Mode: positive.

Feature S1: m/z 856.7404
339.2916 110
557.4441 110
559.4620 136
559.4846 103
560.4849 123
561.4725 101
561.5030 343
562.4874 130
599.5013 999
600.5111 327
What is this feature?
C54H98NO6+; most likely C54H94O6 as [M+NH4]+. No structure assigned. Likely class: Glycerolipids. (p = 0.94). It comes off at 468 s. Collision energy 20.
Peak assignments: 600.5111 C39H68O4+•; 599.5013 C39H67O4+; 561.4725 C35H63NO4+•; 560.4849 C32H66NO6+; 559.4620 C35H61NO4+•; 557.4441 C35H59NO4+•

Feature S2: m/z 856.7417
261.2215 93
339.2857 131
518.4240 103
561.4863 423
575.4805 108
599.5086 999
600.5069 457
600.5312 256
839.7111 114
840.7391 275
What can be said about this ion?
Composition C54H98NO6+; not identified further. Likely class: Glycerolipids. (p = 0.94). It comes off at 470 s. Collision energy 20.
Peak assignments: 839.7111 C54H95O6+ loss of NH3; 561.4863 C36H65O4+; 518.4240 C32H56NO4+; 261.2215 C18H29O+

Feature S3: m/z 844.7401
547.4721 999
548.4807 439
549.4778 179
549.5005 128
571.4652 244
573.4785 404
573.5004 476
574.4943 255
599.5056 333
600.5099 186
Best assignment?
Composition C53H98NO6+; not identified further. Likely class: Glycerolipids. (p = 0.99). It comes off at 469 s. Collision energy 20.
Peak assignments: 600.5099 C39H68O4+•; 599.5056 C39H67O4+; 574.4943 C37H66O4+•; 573.4785 C36H63NO4+•; 548.4807 C35H64O4+•; 547.4721 C35H63O4+

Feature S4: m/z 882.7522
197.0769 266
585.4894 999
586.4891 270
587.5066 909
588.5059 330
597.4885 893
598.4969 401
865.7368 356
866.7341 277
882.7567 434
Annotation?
[M+NH4]+ of TG 53:6, C56H96O6 (rule-based lipid annotation). It comes off at 469 s. Collision energy 20.
Peak assignments: 882.7567 C56H100NO6+ (precursor); 866.7341 C56H98O6+•; 598.4969 C39H66O4+•; 597.4885 C39H65O4+; 587.5066 C38H67O4+; 585.4894 C38H65O4+

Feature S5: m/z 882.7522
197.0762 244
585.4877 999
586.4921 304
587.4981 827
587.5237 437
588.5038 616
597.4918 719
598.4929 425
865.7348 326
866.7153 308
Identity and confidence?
Lipid: TG 53:6 (C56H96O6, [M+NH4]+). It comes off at 470 s. Collision energy 20.
Peak assignments: 598.4929 C39H66O4+•; 597.4918 C39H65O4+; 587.5237 C35H71O6+; 585.4877 C38H65O4+

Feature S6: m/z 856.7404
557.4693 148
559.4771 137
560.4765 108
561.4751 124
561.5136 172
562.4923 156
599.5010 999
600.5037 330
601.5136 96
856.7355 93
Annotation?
[M+NH4]+ of TG 51:5, C54H94O6 (rule-based lipid annotation). It comes off at 469 s. Collision energy 20.
Peak assignments: 856.7355 C54H98NO6+ (precursor); 599.5010 C39H67O4+; 562.4923 C36H66O4+•; 561.5136 C36H67NO3+•; 561.4751 C35H63NO4+•; 560.4765 C36H64O4+•

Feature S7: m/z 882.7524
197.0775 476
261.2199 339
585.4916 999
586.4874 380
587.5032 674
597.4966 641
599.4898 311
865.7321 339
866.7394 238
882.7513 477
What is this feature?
Composition C56H100NO6+; not identified further. Likely class: Glycerolipids. (p = 0.98). It comes off at 468 s. Collision energy 20.
Peak assignments: 882.7513 C56H100NO6+ (precursor); 866.7394 C56H98O6+•; 865.7321 C56H97O6+ loss of NH3; 599.4898 C38H65NO4+•; 587.5032 C38H67O4+; 585.4916 C38H65O4+; 261.2199 C18H29O+

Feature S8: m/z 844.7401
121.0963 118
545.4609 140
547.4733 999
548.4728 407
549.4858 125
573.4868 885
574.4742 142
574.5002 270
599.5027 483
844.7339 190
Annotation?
Composition C53H98NO6+; not identified further. (p = 0.99). It comes off at 468 s. Collision energy 20.
Peak assignments: 844.7339 C53H98NO6+ (precursor); 599.5027 C39H67O4+; 574.5002 C33H68NO6+; 573.4868 C37H65O4+; 549.4858 C35H65O4+; 547.4733 C35H63O4+

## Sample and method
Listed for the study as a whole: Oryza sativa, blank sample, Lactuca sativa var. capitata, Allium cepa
Mass spectrometer: Waters Xevo G2 Q-Tof
Sample: organism: Persea americana; tissue: seed
Project: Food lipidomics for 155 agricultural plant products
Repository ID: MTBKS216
